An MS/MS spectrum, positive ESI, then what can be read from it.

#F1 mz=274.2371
274.237 100 C15H32NO3+ precursor
256.227 40 C15H30NO2+ (loss of H2O)
257.230 8
98.097 7 C6H12N+
130.123 6 C7H16NO+
99.044 4 C5H7O2+
198.185 4 C12H24NO+ (loss of C3H8O2)
81.070 4 C6H9+
116.107 3 C6H14NO+
241.143 3
153.091 3
189.127 3
95.050 3 C6H7O+
239.127 3
Call: Likely formula C15H31NO3 ([M+H]+, ion C15H32NO3+). (p = 0.94). Eluted at 142 s.

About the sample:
Listed for the study as a whole: Homo sapiens, environmental samples
Mass spectrometer: Orbitrap (Q-Exactive)
Study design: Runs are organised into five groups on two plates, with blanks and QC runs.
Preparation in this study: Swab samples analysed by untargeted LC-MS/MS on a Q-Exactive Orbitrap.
Material: swab
Repository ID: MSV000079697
